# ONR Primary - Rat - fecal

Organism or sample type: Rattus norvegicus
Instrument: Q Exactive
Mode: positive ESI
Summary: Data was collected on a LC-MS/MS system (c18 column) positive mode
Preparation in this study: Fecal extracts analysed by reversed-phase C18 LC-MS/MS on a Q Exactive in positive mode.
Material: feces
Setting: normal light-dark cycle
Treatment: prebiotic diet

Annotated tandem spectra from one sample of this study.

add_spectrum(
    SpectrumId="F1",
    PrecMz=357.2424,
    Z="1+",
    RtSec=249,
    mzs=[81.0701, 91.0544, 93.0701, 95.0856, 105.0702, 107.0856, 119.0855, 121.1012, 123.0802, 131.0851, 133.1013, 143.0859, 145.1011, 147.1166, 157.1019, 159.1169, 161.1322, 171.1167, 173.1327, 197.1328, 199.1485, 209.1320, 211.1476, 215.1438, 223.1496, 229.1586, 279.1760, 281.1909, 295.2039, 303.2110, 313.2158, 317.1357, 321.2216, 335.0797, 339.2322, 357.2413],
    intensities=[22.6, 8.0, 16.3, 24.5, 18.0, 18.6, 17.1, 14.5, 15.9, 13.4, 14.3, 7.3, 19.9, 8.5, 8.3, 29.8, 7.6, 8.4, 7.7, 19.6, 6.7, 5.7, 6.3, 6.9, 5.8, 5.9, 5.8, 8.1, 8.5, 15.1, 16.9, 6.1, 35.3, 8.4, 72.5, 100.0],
    ann=["C6H9+", "C7H7+", "C7H9+", "C7H11+", "C8H9+", "C8H11+", "C9H11+", "C9H13+", "C8H11O+", "C10H11+", "C10H13+", "C11H11+", "C11H13+", "C11H15+", "C12H13+", "C12H15+ loss of C11H18O3", "C12H17+ loss of C11H16O3", "C13H15+ loss of C10H18O3", "C13H17+ loss of C10H16O3", "C15H17+ loss of C8H16O3", "C15H19+ loss of C8H14O3", "C16H17+ loss of C7H16O3", "C16H19+ loss of C7H14O3", "", "", "", "", "", "", "C23H27+ loss of 3 H2O", "", "", "C23H29O+ loss of 2 H2O", "", "C23H31O2+ loss of H2O", "C23H33O3+ precursor"]
)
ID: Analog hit: Gitoxigenin | CC12CCC(O)CC1CCC1C2CCC2(C)C(C3=CC(=O)OC3)C(O)CC12O | [M+H-H2O]+ | delta -15.9949 | -O. That gives C23H33O3+. Treat the relationship as a lead only.

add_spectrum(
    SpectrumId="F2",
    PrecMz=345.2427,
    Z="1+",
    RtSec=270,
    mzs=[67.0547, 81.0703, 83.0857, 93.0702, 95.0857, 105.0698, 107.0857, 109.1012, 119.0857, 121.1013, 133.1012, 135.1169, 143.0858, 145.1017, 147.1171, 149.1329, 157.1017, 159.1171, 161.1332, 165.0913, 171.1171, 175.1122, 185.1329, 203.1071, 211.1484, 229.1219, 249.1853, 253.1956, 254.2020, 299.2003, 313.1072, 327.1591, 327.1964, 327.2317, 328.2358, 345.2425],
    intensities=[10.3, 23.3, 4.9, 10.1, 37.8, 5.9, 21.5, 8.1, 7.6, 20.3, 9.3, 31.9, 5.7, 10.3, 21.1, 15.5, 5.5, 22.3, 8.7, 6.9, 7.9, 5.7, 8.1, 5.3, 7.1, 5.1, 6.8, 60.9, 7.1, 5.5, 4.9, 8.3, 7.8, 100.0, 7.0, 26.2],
    ann=["C5H7+", "C6H9+", "C6H11+", "C7H9+", "C7H11+", "C8H9+", "C8H11+", "C8H13+", "C9H11+", "C9H13+", "C10H13+", "C10H15+", "C11H11+", "C11H13+", "C11H15+ loss of C11H18O3", "C11H17+ loss of C11H16O3", "C12H13+ loss of C10H20O3", "C12H15+ loss of C10H18O3", "C12H17+ loss of C10H16O3", "C10H13O2+ loss of C12H20O", "C13H15+ loss of C9H18O3", "C12H15O+ loss of C10H18O2", "C14H17+ loss of C8H16O3", "", "", "", "", "", "", "", "", "", "", "C22H31O2+ loss of H2O", "", "C22H33O3+ precursor"]
)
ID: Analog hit: ChenoDeoxyCholic acid | CC(CCC(=O)O)C1CCC2C3C(O)CC4CC(O)CCC4(C)C3CCC12C | [M+H-H2O]+ | delta -30.0470 | -C2H6. Ion formula C22H33O3+. Treat the relationship as a lead only.

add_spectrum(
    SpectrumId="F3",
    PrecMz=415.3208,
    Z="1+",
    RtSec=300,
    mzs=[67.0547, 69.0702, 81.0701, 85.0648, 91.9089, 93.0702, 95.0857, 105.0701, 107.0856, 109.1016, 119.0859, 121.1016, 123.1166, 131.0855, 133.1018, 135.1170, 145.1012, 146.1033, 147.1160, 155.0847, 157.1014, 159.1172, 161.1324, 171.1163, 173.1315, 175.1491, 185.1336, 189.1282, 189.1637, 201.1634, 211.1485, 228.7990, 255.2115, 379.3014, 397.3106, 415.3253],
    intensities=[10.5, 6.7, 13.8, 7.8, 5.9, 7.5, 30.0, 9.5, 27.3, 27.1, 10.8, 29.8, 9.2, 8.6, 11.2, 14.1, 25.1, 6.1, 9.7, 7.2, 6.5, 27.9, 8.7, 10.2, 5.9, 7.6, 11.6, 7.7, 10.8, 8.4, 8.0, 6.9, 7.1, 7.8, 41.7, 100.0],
    ann=["C5H7+", "C5H9+", "C6H9+", "", "", "C7H9+", "C7H11+", "C8H9+", "C8H11+", "C8H13+", "C9H11+", "C9H13+", "C9H15+", "C10H11+", "C10H13+", "C10H15+", "C11H13+", "", "", "", "C12H13+", "C12H15+", "C12H17+", "C13H15+", "", "C13H19+", "C14H17+", "", "C14H21+", "C15H21+", "C16H19+", "", "C19H27+ loss of C8H16O3", "", "C27H41O2+ loss of H2O", "C27H43O3+ precursor"]
)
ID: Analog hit: Methyl Deoxycholate | COC(=O)CCC(C)C1CCC2C3CCC4CC(O)CCC4(C)C3CC(O)C12C | [M+H-H2O]+ | delta +26.0157 | +C2H2. That gives C27H43O3+. The formula is firmer than the structure.

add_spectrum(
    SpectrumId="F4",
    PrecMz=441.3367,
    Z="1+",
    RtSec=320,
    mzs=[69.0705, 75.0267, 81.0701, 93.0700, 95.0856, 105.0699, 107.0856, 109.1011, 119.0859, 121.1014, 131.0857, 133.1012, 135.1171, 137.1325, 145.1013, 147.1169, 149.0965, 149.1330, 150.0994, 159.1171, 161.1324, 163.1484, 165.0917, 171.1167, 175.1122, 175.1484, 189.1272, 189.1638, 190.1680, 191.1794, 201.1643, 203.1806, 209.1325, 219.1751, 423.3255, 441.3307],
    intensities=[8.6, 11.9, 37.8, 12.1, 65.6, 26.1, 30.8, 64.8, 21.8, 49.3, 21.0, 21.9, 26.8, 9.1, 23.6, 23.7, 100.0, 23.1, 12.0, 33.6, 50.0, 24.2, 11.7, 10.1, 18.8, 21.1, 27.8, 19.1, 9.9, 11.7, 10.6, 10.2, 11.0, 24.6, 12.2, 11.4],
    ann=["C5H9+", "", "C6H9+", "C7H9+", "C7H11+", "C8H9+", "C8H11+", "C8H13+", "C9H11+", "C9H13+", "C10H11+", "C10H13+", "C10H15+", "C10H17+", "C11H13+", "C11H15+", "C10H13O+", "C11H17+", "", "C12H15+", "C12H17+", "", "", "", "C12H15O+", "C13H19+", "C13H17O+", "C14H21+", "", "C14H23+", "C15H21+", "C15H23+", "", "", "", ""]
)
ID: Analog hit: Trametenolic acid | CC(C)=CCCC(C(=O)O)C1CCC2(C)C3=C(CCC12C)C1(C)CCC(O)C(C)(C)C1CC3 | [M+H-H2O]+ | delta +1.9793 | +O -CH2. That gives C29H45O3+. Treat the relationship as a lead only.

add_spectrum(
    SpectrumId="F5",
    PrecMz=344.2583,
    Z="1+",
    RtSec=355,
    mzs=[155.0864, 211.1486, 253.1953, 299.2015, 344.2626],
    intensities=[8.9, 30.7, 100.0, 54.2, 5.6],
    ann=["C12H11+ loss of C10H23NO2", "C16H19+ loss of C6H15NO2", "C19H25+ loss of C3H9NO2", "C20H27O2+ loss of C2H7N", "C22H34NO2+ precursor"]
)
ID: The ion is C22H34NO2+. (p = 0.99)

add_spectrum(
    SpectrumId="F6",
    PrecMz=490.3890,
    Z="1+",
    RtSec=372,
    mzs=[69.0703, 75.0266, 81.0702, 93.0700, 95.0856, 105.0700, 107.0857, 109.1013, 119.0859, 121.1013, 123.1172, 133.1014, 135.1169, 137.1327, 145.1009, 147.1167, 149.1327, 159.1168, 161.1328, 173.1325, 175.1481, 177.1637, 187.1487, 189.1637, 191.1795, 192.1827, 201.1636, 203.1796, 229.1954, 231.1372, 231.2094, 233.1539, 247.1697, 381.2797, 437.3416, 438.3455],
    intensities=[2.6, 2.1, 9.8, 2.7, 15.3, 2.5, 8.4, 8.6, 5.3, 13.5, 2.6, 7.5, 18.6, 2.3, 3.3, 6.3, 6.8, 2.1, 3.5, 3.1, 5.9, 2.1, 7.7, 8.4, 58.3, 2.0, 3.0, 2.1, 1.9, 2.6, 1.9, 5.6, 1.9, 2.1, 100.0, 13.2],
    ann=["", "", "C6H9+", "", "C7H11+", "", "C8H11+", "C8H13+", "C9H11+", "C9H13+", "", "C10H13+", "C10H15+", "", "", "C11H15+", "C11H17+", "", "", "", "C13H19+", "", "C14H19+", "C14H21+", "C14H23+", "", "", "", "", "", "", "C15H21O2+", "", "", "C30H45O2+ loss of 2 H2O + NH3", ""]
)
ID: Ion C30H52NO4+, likely [M+NH4]+ of C30H48O4; structure open. (p = 0.97)

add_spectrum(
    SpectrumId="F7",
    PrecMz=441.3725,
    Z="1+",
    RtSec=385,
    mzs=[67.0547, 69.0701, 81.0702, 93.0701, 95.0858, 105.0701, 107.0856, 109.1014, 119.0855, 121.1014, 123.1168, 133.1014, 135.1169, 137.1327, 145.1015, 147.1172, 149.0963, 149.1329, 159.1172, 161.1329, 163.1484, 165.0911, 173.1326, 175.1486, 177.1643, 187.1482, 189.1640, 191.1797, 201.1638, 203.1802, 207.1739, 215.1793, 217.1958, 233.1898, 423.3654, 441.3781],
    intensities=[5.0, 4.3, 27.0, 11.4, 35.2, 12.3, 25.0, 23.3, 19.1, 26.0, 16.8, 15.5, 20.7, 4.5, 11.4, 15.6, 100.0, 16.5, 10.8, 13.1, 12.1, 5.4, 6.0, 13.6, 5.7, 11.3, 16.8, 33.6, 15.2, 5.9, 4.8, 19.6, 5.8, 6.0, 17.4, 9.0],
    ann=["C5H7+", "C5H9+", "C6H9+", "C7H9+", "C7H11+", "C8H9+", "C8H11+", "C8H13+", "C9H11+", "C9H13+", "C9H15+", "C10H13+", "C10H15+", "C10H17+", "C11H13+", "C11H15+", "C10H13O+", "C11H17+", "C12H15+", "C12H17+", "C12H19+", "C10H13O2+", "C13H17+", "C13H19+", "C13H21+", "C14H19+", "C14H21+", "C14H23+", "C15H21+", "C15H23+", "C14H23O+", "C16H23+", "C16H25+", "C16H25O+", "", "C30H49O2+ precursor"]
)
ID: Ion C30H49O2+, likely [M+H]+ of C30H48O2; structure open. Likely class: Prenol lipids. (p = 0.81).
Candidates for C30H48O2 [M+H]+, with the chance of each: allobetulone, CC1(C)CCC23CCC4(C)C(CCC5C6(C)CCC(=O)C(C)(C)C6CCC54C)C2C1OC3: 0.08 | Canophyllal, CC1C(=O)CCC2C1(C)CCC1C2(C)CCC2(C)C3CC(C)(C)CCC3(C=O)CCC12C: 0.06 | none of these: 0.86

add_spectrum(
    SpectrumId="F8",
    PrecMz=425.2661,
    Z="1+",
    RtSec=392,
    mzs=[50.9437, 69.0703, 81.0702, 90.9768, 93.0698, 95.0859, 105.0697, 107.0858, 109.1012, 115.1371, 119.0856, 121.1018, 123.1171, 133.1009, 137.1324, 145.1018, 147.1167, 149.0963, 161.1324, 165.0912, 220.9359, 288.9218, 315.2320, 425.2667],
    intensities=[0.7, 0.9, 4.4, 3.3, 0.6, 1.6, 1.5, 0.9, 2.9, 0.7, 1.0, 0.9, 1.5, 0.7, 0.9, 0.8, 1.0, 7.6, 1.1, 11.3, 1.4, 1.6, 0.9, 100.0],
    ann=["", "C5H9+", "C6H9+", "", "C7H9+", "C7H11+", "C8H9+", "C8H11+", "C8H13+", "", "C9H11+", "C9H13+", "C9H15+", "C10H13+", "C10H17+", "C11H13+", "C11H15+", "C10H13O+", "C12H17+", "C10H13O2+", "", "", "C21H31O2+ loss of C4H7NaO2", "C25H38NaO4+ precursor"]
)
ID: Ion C25H38NaO4+, likely [M+Na]+ of C25H38O4; structure open. Likely class: Steroids and steroid derivatives. This ion alone may not settle the call. (p = 0.91)

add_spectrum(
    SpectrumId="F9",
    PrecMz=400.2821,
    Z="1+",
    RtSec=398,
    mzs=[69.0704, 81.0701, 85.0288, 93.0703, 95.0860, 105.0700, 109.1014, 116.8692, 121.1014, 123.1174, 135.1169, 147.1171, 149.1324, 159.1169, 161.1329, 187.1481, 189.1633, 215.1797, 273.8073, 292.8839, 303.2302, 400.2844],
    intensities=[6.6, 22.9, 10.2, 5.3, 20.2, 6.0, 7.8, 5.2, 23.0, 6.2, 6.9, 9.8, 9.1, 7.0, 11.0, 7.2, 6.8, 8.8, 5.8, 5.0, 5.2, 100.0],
    ann=["C5H9+", "C6H9+", "C4H5O2+", "C7H9+", "C7H11+", "C8H9+", "C8H13+", "", "C9H13+", "C9H15+", "C10H15+", "C11H15+", "C11H17+", "C12H15+", "C12H17+", "C14H19+", "C14H21+", "C16H23+ loss of C7H16NNaO3", "", "", "C18H32NaO2+ loss of C5H7NO", "C23H39NNaO3+ precursor"]
)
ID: Ion C23H39NNaO3+, likely [M+Na]+ of C23H39NO3; structure open. This ion alone may not settle the call. (p = 0.93)

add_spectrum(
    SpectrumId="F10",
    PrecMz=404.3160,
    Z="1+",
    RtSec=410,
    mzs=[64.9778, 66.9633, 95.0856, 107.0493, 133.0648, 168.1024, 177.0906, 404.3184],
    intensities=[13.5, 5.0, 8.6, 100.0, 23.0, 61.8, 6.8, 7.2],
    ann=["", "", "C7H11+", "C7H7O+", "C9H9O+", "C9H14NO2+", "C11H13O2+", "C25H42NO3+ precursor"]
)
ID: Ion C25H42NO3+, likely [M+H]+ of C25H41NO3; structure open. Likely class: Benzene and substituted derivatives. (p = 0.98).
Candidates for C25H41NO3 [M+H]+, with the chance of each: CCCCCCC=CCCCCCCCC(=O)NC(CO)Cc1ccc(O)cc1 (in silico): 0.17 | none of these: 0.83

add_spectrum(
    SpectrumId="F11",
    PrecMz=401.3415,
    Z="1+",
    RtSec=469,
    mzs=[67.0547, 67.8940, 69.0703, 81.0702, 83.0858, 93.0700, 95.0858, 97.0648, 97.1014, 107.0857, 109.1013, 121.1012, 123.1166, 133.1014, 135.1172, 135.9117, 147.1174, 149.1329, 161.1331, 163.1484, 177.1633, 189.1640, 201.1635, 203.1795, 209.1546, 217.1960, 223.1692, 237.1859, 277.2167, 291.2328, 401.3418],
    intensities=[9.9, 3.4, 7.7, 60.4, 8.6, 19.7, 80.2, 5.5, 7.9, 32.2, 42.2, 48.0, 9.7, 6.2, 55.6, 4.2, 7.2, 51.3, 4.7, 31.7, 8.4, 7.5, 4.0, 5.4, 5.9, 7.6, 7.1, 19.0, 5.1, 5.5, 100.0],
    ann=["C5H7+", "", "C5H9+", "C6H9+", "C6H11+", "C7H9+", "C7H11+", "C6H9O+", "C7H13+", "C8H11+", "C8H13+", "C9H13+", "C9H15+", "C10H13+", "C10H15+", "", "C11H15+", "C11H17+", "C12H17+", "C12H19+", "C13H21+", "C14H21+", "C15H21+", "C15H23+ loss of C12H22O2", "C13H21O2+ loss of C14H24", "C16H25+ loss of C11H20O2", "C14H23O2+ loss of C13H22", "C15H25O2+ loss of C12H20", "", "C19H31O2+ loss of C8H14", "C27H45O2+ precursor"]
)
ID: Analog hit: Lithocholic acid | CC(CCC(=O)O)C1CCC2C3CCC4CC(O)CCC4(C)C3CCC12C | [M+H-H2O]+ | delta +42.0470 | +C3H6. Ion formula C27H45O2+. The scaffold is a hypothesis.

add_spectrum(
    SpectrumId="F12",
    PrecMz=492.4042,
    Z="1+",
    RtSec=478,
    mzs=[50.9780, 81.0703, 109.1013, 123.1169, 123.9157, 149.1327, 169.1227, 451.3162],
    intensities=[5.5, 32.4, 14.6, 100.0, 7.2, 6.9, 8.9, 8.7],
    ann=["", "C6H9+", "C8H13+", "C9H15+", "", "C11H17+", "C10H17O2+", ""]
)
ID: The ion is C30H54NO4+. (p = 0.98)
